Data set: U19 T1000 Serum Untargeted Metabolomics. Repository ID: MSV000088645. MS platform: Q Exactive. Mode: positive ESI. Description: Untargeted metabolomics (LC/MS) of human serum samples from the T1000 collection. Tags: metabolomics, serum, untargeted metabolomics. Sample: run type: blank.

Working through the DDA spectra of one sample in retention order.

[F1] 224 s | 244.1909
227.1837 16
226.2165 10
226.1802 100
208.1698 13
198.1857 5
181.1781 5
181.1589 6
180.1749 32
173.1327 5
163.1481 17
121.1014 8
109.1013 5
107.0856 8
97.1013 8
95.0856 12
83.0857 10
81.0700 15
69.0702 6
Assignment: C13H26NO3+; most likely C13H25NO3 as [M+H]+. No structure assigned. Likely class: Fatty Acyls. Estimated probability 0.97.
Fragment ions: m/z 69.0702 C5H9+; m/z 81.0700 C6H9+; m/z 83.0857 C6H11+; m/z 95.0856 C7H11+; m/z 97.1013 C7H13+; m/z 107.0856 C8H11+; m/z 109.1013 C8H13+; m/z 163.1481 C12H19+ loss of CH7NO3; m/z 173.1327 C13H17+ loss of H9NO3; m/z 180.1749 C12H22N+ loss of CH2O2 + H2O; m/z 181.1589 C12H21O+ loss of CH5NO2; m/z 198.1857 C12H24NO+ loss of CH2O2; m/z 208.1698 C13H22NO+ loss of 2 H2O; m/z 226.1802 C13H24NO2+ loss of H2O
Structure candidates for C13H25NO3 [M+H]+, most likely first: 13-amino-13-oxotridecanoic acid, NC(=O)CCCCCCCCCCCC(=O)O (in silico) 0.21; not listed 0.79

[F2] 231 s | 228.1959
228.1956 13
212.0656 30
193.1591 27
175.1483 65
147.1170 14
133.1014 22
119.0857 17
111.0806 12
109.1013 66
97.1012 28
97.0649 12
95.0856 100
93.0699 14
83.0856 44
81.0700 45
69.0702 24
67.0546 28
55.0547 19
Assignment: Composition C13H26NO2+; not identified further. Likely class: Fatty Acyls. Estimated probability 1.00.
Fragment ions: m/z 55.0547 C4H7+; m/z 67.0546 C5H7+; m/z 69.0702 C5H9+; m/z 81.0700 C6H9+; m/z 83.0856 C6H11+; m/z 93.0699 C7H9+; m/z 95.0856 C7H11+; m/z 97.0649 C6H9O+; m/z 97.1012 C7H13+; m/z 109.1013 C8H13+; m/z 111.0806 C7H11O+; m/z 119.0857 C9H11+; m/z 133.1014 C10H13+ loss of C3H13NO2; m/z 147.1170 C11H15+ loss of C2H11NO2; m/z 175.1483 C13H19+ loss of 2 H2O + NH3; m/z 193.1591 C13H21O+ loss of H2O + NH3; m/z 228.1956 precursor

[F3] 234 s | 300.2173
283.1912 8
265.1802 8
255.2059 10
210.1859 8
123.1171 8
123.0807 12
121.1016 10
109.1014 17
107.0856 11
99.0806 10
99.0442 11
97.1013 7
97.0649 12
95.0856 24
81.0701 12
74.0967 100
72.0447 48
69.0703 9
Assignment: Composition C16H30NO4+; not identified further. Estimated probability 0.97.
Fragment ions: m/z 69.0703 C5H9+; m/z 81.0701 C6H9+; m/z 95.0856 C7H11+; m/z 97.0649 C6H9O+; m/z 97.1013 C7H13+; m/z 99.0442 C5H7O2+; m/z 99.0806 C6H11O+; m/z 107.0856 C8H11+; m/z 109.1014 C8H13+; m/z 123.0807 C8H11O+; m/z 210.1859 C13H24NO+ loss of C3H6O3; m/z 265.1802 C16H25O3+ loss of H2O + NH3; m/z 283.1912 C16H27O4+ loss of NH3

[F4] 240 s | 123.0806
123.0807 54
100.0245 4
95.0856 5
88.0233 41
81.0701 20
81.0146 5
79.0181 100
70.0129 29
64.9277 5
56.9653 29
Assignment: C8H11O+; most likely C8H10O as [M+H]+. No structure assigned. Estimated probability 0.99.
Fragment ions: m/z 79.0181 C5H3O+ loss of C3H8; m/z 81.0701 C6H9+ loss of C2H2O; m/z 95.0856 C7H11+ loss of CO; m/z 123.0807 precursor

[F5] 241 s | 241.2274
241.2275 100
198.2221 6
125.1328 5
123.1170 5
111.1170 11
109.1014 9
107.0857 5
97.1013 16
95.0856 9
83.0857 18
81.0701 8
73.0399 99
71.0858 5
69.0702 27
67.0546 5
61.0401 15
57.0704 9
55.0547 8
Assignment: C14H29N2O+; most likely C14H28N2O as [M+H]+. No structure assigned. Estimated probability 0.86.
Fragment ions: m/z 55.0547 C4H7+; m/z 57.0704 C4H9+; m/z 67.0546 C5H7+; m/z 69.0702 C5H9+; m/z 71.0858 C5H11+; m/z 73.0399 C2H5N2O+; m/z 81.0701 C6H9+; m/z 83.0857 C6H11+; m/z 95.0856 C7H11+; m/z 97.1013 C7H13+; m/z 107.0857 C8H11+; m/z 109.1014 C8H13+; m/z 111.1170 C8H15+; m/z 125.1328 C9H17+; m/z 198.2221 C13H28N+ loss of HNCO; m/z 241.2275 precursor
Structure candidates for C14H28N2O [M+H]+, most likely first: 4-undecylimidazolidin-2-one, CCCCCCCCCCCC1CNC(=O)N1 0.08; 5,5-dipentyl-1,3-diazinan-2-one, CCCCCC1(CCCCC)CNC(=O)NC1 0.07; 4,5,6-tri(propan-2-yl)-1,3-diazepan-2-one, CC(C)C1CNC(=O)NC(C(C)C)C1C(C)C 0.04; CCCCCC1(CCCCC)CCNC(=O)N1 (in silico) 0.03; not listed 0.78

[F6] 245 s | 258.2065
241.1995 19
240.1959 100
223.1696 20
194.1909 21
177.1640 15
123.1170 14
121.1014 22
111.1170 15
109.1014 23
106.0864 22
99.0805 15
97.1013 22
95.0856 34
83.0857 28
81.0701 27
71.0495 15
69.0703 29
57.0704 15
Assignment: Composition C14H28NO3+; not identified further. Estimated probability 1.00.
Fragment ions: m/z 57.0704 C4H9+; m/z 69.0703 C5H9+; m/z 71.0495 C4H7O+; m/z 81.0701 C6H9+; m/z 83.0857 C6H11+; m/z 95.0856 C7H11+; m/z 97.1013 C7H13+; m/z 99.0805 C6H11O+; m/z 109.1014 C8H13+; m/z 111.1170 C8H15+; m/z 177.1640 C13H21+ loss of CH7NO3; m/z 194.1909 C13H24N+ loss of CH2O2 + H2O; m/z 223.1696 C14H23O2+ loss of H2O + NH3; m/z 240.1959 C14H26NO2+ loss of H2O

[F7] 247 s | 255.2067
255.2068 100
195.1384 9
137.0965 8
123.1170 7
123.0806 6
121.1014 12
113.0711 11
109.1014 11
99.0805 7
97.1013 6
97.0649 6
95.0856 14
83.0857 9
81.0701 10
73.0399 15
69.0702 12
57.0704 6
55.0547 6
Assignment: Composition C14H27N2O2+; not identified further. Estimated probability 0.91.
Fragment ions: m/z 55.0547 C4H7+; m/z 57.0704 C4H9+; m/z 69.0702 C5H9+; m/z 73.0399 C2H5N2O+; m/z 81.0701 C6H9+; m/z 83.0857 C6H11+; m/z 95.0856 C7H11+; m/z 97.0649 C6H9O+; m/z 97.1013 C7H13+; m/z 99.0805 C6H11O+; m/z 109.1014 C8H13+; m/z 113.0711 C5H9N2O+; m/z 123.0806 C8H11O+; m/z 137.0965 C9H13O+; m/z 195.1384 C12H19O2+ loss of C2H8N2; m/z 255.2068 precursor

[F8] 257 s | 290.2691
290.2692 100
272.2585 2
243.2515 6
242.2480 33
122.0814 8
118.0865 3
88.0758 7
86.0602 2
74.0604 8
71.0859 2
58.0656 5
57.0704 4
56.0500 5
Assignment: C16H36NO3+; most likely C16H35NO3 as [M+H]+. No structure assigned. Likely class: Organonitrogen compounds. Estimated probability 0.90.
Fragment ions: m/z 56.0500 C3H6N+; m/z 57.0704 C4H9+; m/z 58.0656 C3H8N+; m/z 71.0859 C5H11+; m/z 74.0604 C3H8NO+; m/z 86.0602 C4H8NO+; m/z 88.0758 C4H10NO+; m/z 118.0865 C5H12NO2+; m/z 122.0814 C4H12NO3+; m/z 242.2480 C15H32NO+ loss of CH4O2; m/z 272.2585 C16H34NO2+ loss of H2O; m/z 290.2692 precursor
Structure candidates for C16H35NO3 [M+H]+, most likely first: N,N-bis(2-hydroxyethyl)dodecan-1-amine oxide, CCCCCCCCCCCC[N+]([O-])(CCO)CCO 0.49; not listed 0.51

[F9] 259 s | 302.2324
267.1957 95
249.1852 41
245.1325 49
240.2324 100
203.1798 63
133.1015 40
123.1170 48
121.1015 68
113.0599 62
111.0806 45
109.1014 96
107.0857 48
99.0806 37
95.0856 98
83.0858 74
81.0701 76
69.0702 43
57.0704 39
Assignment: Composition C16H32NO4+; not identified further. Estimated probability 1.00.
Fragment ions: m/z 57.0704 C4H9+; m/z 69.0702 C5H9+; m/z 81.0701 C6H9+; m/z 83.0858 C6H11+; m/z 95.0856 C7H11+; m/z 99.0806 C6H11O+; m/z 107.0857 C8H11+; m/z 109.1014 C8H13+; m/z 111.0806 C7H11O+; m/z 113.0599 C6H9O2+; m/z 133.1015 C10H13+; m/z 203.1798 C15H23+ loss of CH9NO4; m/z 240.2324 C15H30NO+ loss of CH2O3; m/z 249.1852 C16H25O2+ loss of 2 H2O + NH3; m/z 267.1957 C16H27O3+ loss of H2O + NH3

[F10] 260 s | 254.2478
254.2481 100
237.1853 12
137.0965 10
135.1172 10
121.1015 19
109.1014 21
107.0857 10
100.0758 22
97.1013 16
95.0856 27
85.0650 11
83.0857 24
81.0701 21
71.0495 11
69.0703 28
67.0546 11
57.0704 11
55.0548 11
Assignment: Composition C16H32NO+; not identified further. Estimated probability 0.93.
Fragment ions: m/z 55.0548 C4H7+; m/z 57.0704 C4H9+; m/z 67.0546 C5H7+; m/z 69.0703 C5H9+; m/z 71.0495 C4H7O+; m/z 81.0701 C6H9+; m/z 83.0857 C6H11+; m/z 85.0650 C5H9O+; m/z 95.0856 C7H11+; m/z 97.1013 C7H13+; m/z 100.0758 C5H10NO+; m/z 107.0857 C8H11+; m/z 109.1014 C8H13+; m/z 135.1172 C10H15+; m/z 137.0965 C9H13O+; m/z 254.2481 precursor

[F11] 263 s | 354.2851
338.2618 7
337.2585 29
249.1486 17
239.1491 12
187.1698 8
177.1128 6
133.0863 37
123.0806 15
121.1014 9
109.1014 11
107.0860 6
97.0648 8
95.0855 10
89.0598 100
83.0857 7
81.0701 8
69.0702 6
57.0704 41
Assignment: C17H40NO6+; most likely C17H36O6 as [M+NH4]+. No structure assigned. Likely class: Organooxygen compounds. Estimated probability 0.98.
Fragment ions: m/z 57.0704 C4H9+; m/z 69.0702 C5H9+; m/z 81.0701 C6H9+; m/z 83.0857 C6H11+; m/z 89.0598 C4H9O2+; m/z 95.0855 C7H11+; m/z 97.0648 C6H9O+; m/z 107.0860 C8H11+; m/z 109.1014 C8H13+; m/z 123.0806 C8H11O+; m/z 133.0863 C6H13O3+; m/z 177.1128 C8H17O4+; m/z 187.1698 C11H23O2+; m/z 239.1491 C10H23O6+; m/z 337.2585 C17H37O6+ loss of NH3
Structure candidates for C17H36O6 [M+NH4]+, most likely first: 2-[2-[2-[2-(2-heptoxyethoxy)ethoxy]ethoxy]ethoxy]ethanol, CCCCCCCOCCOCCOCCOCCOCCO 0.17; CCC(C)CCCOCCOCCOCCOCCOCCO 0.06; CC(C)CCCCOCCOCCOCCOCCOCCO 0.05; not listed 0.72

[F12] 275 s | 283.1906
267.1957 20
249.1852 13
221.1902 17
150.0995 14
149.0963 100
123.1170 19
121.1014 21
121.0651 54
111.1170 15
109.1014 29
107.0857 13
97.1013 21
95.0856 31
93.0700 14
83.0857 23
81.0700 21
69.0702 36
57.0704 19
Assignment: C16H27O4+; most likely C16H26O4 as [M+H]+. No structure assigned. Estimated probability 0.90.
Fragment ions: m/z 57.0704 C4H9+; m/z 69.0702 C5H9+; m/z 81.0700 C6H9+; m/z 83.0857 C6H11+; m/z 93.0700 C7H9+; m/z 95.0856 C7H11+; m/z 97.1013 C7H13+; m/z 107.0857 C8H11+; m/z 109.1014 C8H13+; m/z 111.1170 C8H15+; m/z 121.0651 C8H9O+; m/z 149.0963 C10H13O+; m/z 221.1902 C15H25O+ loss of CH2O3

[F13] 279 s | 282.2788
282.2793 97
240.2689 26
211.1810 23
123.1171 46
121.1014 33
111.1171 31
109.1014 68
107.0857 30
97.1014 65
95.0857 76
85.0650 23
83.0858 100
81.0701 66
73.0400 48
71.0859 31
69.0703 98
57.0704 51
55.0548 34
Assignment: Composition C18H36NO+; not identified further. Estimated probability 1.00.
Fragment ions: m/z 55.0548 C4H7+; m/z 57.0704 C4H9+; m/z 69.0703 C5H9+; m/z 71.0859 C5H11+; m/z 81.0701 C6H9+; m/z 83.0858 C6H11+; m/z 85.0650 C5H9O+; m/z 95.0857 C7H11+; m/z 97.1014 C7H13+; m/z 107.0857 C8H11+; m/z 109.1014 C8H13+; m/z 111.1171 C8H15+; m/z 240.2689 C16H34N+ loss of C2H2O; m/z 282.2793 precursor

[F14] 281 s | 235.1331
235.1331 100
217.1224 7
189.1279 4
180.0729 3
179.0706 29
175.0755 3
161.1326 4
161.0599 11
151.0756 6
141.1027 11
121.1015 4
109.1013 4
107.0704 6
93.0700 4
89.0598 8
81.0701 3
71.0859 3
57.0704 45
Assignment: Composition C14H19O3+; not identified further. Estimated probability 1.00.
Fragment ions: m/z 57.0704 C4H9+; m/z 71.0859 C5H11+; m/z 81.0701 C6H9+; m/z 93.0700 C7H9+; m/z 107.0704 C4H11O3+; m/z 109.1013 C8H13+; m/z 151.0756 C9H11O2+ loss of C5H8O; m/z 161.0599 C10H9O2+ loss of C4H10O; m/z 161.1326 C12H17+ loss of C2H2O3; m/z 175.0755 C11H11O2+ loss of C3H8O; m/z 179.0706 C10H11O3+ loss of C4H8; m/z 189.1279 C13H17O+ loss of CH2O2; m/z 217.1224 C14H17O2+ loss of H2O; m/z 235.1331 precursor

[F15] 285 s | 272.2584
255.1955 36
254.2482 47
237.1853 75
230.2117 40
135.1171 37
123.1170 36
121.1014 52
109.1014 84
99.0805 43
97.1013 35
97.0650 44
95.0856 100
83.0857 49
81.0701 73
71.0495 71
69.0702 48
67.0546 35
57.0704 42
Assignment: Composition C16H34NO2+; not identified further. Estimated probability 1.00.
Fragment ions: m/z 57.0704 C4H9+; m/z 67.0546 C5H7+; m/z 69.0702 C5H9+; m/z 71.0495 C4H7O+; m/z 81.0701 C6H9+; m/z 83.0857 C6H11+; m/z 95.0856 C7H11+; m/z 97.0650 C6H9O+; m/z 97.1013 C7H13+; m/z 99.0805 C6H11O+; m/z 109.1014 C8H13+; m/z 135.1171 C10H15+; m/z 230.2117 C13H28NO2+ loss of C3H6; m/z 254.2482 C16H32NO+ loss of H2O

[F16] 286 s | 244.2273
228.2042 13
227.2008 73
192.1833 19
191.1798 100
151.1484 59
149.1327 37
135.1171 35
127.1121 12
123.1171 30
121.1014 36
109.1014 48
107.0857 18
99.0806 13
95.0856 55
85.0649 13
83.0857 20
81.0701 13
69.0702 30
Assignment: Composition C14H30NO2+; not identified further. Estimated probability 1.00.
Fragment ions: m/z 69.0702 C5H9+; m/z 81.0701 C6H9+; m/z 83.0857 C6H11+; m/z 85.0649 C5H9O+; m/z 95.0856 C7H11+; m/z 99.0806 C6H11O+; m/z 107.0857 C8H11+; m/z 109.1014 C8H13+; m/z 127.1121 C8H15O+; m/z 149.1327 C11H17+ loss of C3H13NO2; m/z 151.1484 C11H19+ loss of C3H11NO2; m/z 191.1798 C14H23+ loss of 2 H2O + NH3; m/z 227.2008 C14H27O2+ loss of NH3

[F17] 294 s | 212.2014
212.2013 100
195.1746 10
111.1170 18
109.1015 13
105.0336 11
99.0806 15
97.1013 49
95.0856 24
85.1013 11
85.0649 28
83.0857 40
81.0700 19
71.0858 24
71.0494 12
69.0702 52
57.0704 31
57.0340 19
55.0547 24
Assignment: Composition C13H26NO+; not identified further. Estimated probability 1.00.
Fragment ions: m/z 55.0547 C4H7+; m/z 57.0340 C3H5O+; m/z 57.0704 C4H9+; m/z 69.0702 C5H9+; m/z 71.0494 C4H7O+; m/z 71.0858 C5H11+; m/z 81.0700 C6H9+; m/z 83.0857 C6H11+; m/z 85.0649 C5H9O+; m/z 85.1013 C6H13+; m/z 95.0856 C7H11+; m/z 97.1013 C7H13+; m/z 99.0806 C6H11O+; m/z 109.1015 C8H13+; m/z 111.1170 C8H15+; m/z 195.1746 C13H23O+ loss of NH3; m/z 212.2013 precursor

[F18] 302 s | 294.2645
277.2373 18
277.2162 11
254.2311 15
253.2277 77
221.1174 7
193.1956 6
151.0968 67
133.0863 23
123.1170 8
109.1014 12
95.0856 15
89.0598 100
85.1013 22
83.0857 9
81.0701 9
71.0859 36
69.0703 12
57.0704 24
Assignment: C15H36NO4+; most likely C15H32O4 as [M+NH4]+. No structure assigned. Estimated probability 0.99.
Fragment ions: m/z 57.0704 C4H9+; m/z 69.0703 C5H9+; m/z 71.0859 C5H11+; m/z 81.0701 C6H9+; m/z 83.0857 C6H11+; m/z 85.1013 C6H13+; m/z 95.0856 C7H11+; m/z 109.1014 C8H13+; m/z 151.0968 C6H15O4+; m/z 193.1956 C14H25+; m/z 277.2373 C15H33O4+ loss of NH3
Structure candidates for C15H32O4 [M+NH4]+, most likely first: 2-[2-(2-nonoxyethoxy)ethoxy]ethanol, CCCCCCCCCOCCOCCOCCO 0.26; not listed 0.74

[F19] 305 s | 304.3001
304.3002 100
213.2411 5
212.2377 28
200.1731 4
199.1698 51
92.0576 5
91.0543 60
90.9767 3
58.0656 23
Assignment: [M]+ of C21H38N: Benzododecinium, CCCCCCCCCCCC[N+](C)(C)Cc1ccccc1, or an isomer much like it. Estimated probability 0.91.
Fragment ions: m/z 58.0656 C3H8N+; m/z 91.0543 C7H7+; m/z 212.2377 C14H30N+ loss of C7H8; m/z 304.3002 precursor
Structure candidates for C21H38N [M]+, most likely first: Benzododecinium, CCCCCCCCCCCC[N+](C)(C)Cc1ccccc1 0.91; not listed 0.09

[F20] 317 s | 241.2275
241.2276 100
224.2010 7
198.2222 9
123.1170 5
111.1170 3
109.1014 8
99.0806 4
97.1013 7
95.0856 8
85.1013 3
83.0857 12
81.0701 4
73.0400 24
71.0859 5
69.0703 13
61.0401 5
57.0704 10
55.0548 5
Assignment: Ion formula probably C14H29N2O+. Estimated probability 0.76.
Fragment ions: m/z 55.0548 C4H7+; m/z 57.0704 C4H9+; m/z 69.0703 C5H9+; m/z 71.0859 C5H11+; m/z 73.0400 C2H5N2O+; m/z 81.0701 C6H9+; m/z 83.0857 C6H11+; m/z 85.1013 C6H13+; m/z 95.0856 C7H11+; m/z 97.1013 C7H13+; m/z 99.0806 C6H11O+; m/z 109.1014 C8H13+; m/z 111.1170 C8H15+; m/z 198.2222 C13H28N+ loss of HNCO; m/z 224.2010 C14H26NO+ loss of NH3; m/z 241.2276 precursor

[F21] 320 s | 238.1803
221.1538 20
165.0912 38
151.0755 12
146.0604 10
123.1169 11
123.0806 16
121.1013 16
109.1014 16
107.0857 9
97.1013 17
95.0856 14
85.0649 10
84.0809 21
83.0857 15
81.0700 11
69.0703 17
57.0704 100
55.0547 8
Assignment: Composition C14H24NO2+; not identified further. Estimated probability 1.00.
Fragment ions: m/z 55.0547 C4H7+; m/z 57.0704 C4H9+; m/z 69.0703 C5H9+; m/z 81.0700 C6H9+; m/z 83.0857 C6H11+; m/z 85.0649 C5H9O+; m/z 95.0856 C7H11+; m/z 97.1013 C7H13+; m/z 107.0857 C8H11+; m/z 109.1014 C8H13+; m/z 123.0806 C8H11O+; m/z 151.0755 C9H11O2+ loss of C5H13N; m/z 165.0912 C10H13O2+ loss of C4H11N; m/z 221.1538 C14H21O2+ loss of NH3

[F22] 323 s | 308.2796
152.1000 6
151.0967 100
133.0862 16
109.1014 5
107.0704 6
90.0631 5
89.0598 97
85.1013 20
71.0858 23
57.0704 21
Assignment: C16H38NO4+; most likely C16H34O4 as [M+NH4]+. No structure assigned. Likely class: Organooxygen compounds. Estimated probability 0.97.
Fragment ions: m/z 57.0704 C4H9+; m/z 71.0858 C5H11+; m/z 85.1013 C6H13+; m/z 107.0704 C4H11O3+; m/z 109.1014 C8H13+; m/z 151.0967 C6H15O4+
Structure candidates for C16H34O4 [M+NH4]+, most likely first: 2-[2-(2-decoxyethoxy)ethoxy]ethanol, CCCCCCCCCCOCCOCCOCCO 0.49; 2-[2-[2-(8-methylnonoxy)ethoxy]ethoxy]ethanol, CC(C)CCCCCCCOCCOCCOCCO 0.14; 2-[2-[2-(3-methylnonoxy)ethoxy]ethoxy]ethanol, CCCCCCC(C)CCOCCOCCOCCO 0.06; 2-[2-[2-(7-methylnonoxy)ethoxy]ethoxy]ethanol, CCC(C)CCCCCCOCCOCCOCCO 0.04; not listed 0.27

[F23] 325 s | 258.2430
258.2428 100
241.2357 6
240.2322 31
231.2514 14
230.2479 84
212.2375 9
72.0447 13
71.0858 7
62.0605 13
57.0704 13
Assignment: Composition C15H32NO2+; not identified further. Likely class: Carboxylic acids and derivatives. Estimated probability 1.00.
Fragment ions: m/z 57.0704 C4H9+; m/z 62.0605 C2H8NO+; m/z 71.0858 C5H11+; m/z 72.0447 C3H6NO+; m/z 212.2375 C14H30N+ loss of CH2O2; m/z 230.2479 C14H32NO+ loss of CO; m/z 240.2322 C15H30NO+ loss of H2O; m/z 258.2428 precursor

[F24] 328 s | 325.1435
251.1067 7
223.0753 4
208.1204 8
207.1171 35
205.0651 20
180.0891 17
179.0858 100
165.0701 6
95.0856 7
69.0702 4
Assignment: Composition C20H21O4+; not identified further. Estimated probability 1.00.
Fragment ions: m/z 69.0702 C5H9+; m/z 95.0856 C7H11+; m/z 165.0701 C13H9+; m/z 179.0858 C14H11+; m/z 205.0651 C15H9O+; m/z 207.1171 C16H15+; m/z 223.0753 C15H11O2+; m/z 251.1067 C17H15O2+ loss of C3H6O2

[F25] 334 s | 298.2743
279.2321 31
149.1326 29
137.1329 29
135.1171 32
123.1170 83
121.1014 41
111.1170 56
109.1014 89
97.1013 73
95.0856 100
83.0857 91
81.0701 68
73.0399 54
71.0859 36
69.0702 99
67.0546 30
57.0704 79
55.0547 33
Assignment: Composition C18H36NO2+; not identified further. Estimated probability 1.00.
Fragment ions: m/z 55.0547 C4H7+; m/z 57.0704 C4H9+; m/z 67.0546 C5H7+; m/z 69.0702 C5H9+; m/z 71.0859 C5H11+; m/z 81.0701 C6H9+; m/z 83.0857 C6H11+; m/z 95.0856 C7H11+; m/z 97.1013 C7H13+; m/z 109.1014 C8H13+; m/z 111.1170 C8H15+; m/z 135.1171 C10H15+; m/z 137.1329 C10H17+; m/z 149.1326 C11H17+

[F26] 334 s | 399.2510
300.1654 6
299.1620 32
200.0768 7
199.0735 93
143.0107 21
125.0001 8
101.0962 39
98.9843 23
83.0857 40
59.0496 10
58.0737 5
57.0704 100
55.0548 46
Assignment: Composition C18H40O7P+; not identified further. Likely class: Organic phosphoric acids and derivatives. Estimated probability 1.00.
Fragment ions: m/z 55.0548 C4H7+; m/z 57.0704 C4H9+; m/z 59.0496 C3H7O+; m/z 83.0857 C6H11+; m/z 98.9843 H4O4P+; m/z 101.0962 C6H13O+; m/z 125.0001 C2H6O4P+; m/z 143.0107 C2H8O5P+; m/z 199.0735 C6H16O5P+; m/z 299.1620 C12H28O6P+

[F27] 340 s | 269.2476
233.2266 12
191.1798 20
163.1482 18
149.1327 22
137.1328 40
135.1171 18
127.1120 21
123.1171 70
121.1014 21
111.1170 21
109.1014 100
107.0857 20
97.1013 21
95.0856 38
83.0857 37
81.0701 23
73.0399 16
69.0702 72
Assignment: Composition C17H33O2+; not identified further. Estimated probability 1.00.
Fragment ions: m/z 69.0702 C5H9+; m/z 81.0701 C6H9+; m/z 83.0857 C6H11+; m/z 95.0856 C7H11+; m/z 97.1013 C7H13+; m/z 107.0857 C8H11+; m/z 109.1014 C8H13+; m/z 111.1170 C8H15+; m/z 127.1120 C8H15O+; m/z 135.1171 C10H15+; m/z 137.1328 C10H17+; m/z 191.1798 C14H23+ loss of C3H10O2; m/z 233.2266 C17H29+ loss of 2 H2O

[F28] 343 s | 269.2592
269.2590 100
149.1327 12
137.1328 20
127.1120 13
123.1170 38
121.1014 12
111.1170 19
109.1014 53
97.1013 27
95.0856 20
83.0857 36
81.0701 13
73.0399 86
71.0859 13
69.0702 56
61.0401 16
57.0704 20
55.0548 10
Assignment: Ion formula probably C16H33N2O+. Estimated probability 0.80.
Fragment ions: m/z 55.0548 C4H7+; m/z 57.0704 C4H9+; m/z 69.0702 C5H9+; m/z 71.0859 C5H11+; m/z 73.0399 C2H5N2O+; m/z 81.0701 C6H9+; m/z 83.0857 C6H11+; m/z 95.0856 C7H11+; m/z 97.1013 C7H13+; m/z 109.1014 C8H13+; m/z 111.1170 C8H15+; m/z 127.1120 C8H15O+; m/z 137.1328 C10H17+; m/z 269.2590 precursor

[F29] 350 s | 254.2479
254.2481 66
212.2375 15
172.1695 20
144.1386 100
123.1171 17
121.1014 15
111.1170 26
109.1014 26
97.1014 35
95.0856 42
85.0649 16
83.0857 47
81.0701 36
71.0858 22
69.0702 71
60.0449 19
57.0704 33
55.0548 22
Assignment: Composition C16H32NO+; not identified further. Estimated probability 0.98.
Fragment ions: m/z 55.0548 C4H7+; m/z 57.0704 C4H9+; m/z 60.0449 C2H6NO+; m/z 69.0702 C5H9+; m/z 71.0858 C5H11+; m/z 81.0701 C6H9+; m/z 83.0857 C6H11+; m/z 85.0649 C5H9O+; m/z 95.0856 C7H11+; m/z 97.1014 C7H13+; m/z 109.1014 C8H13+; m/z 111.1170 C8H15+; m/z 144.1386 C8H18NO+; m/z 172.1695 C10H22NO+ loss of C6H10; m/z 212.2375 C14H30N+ loss of C2H2O; m/z 254.2481 precursor
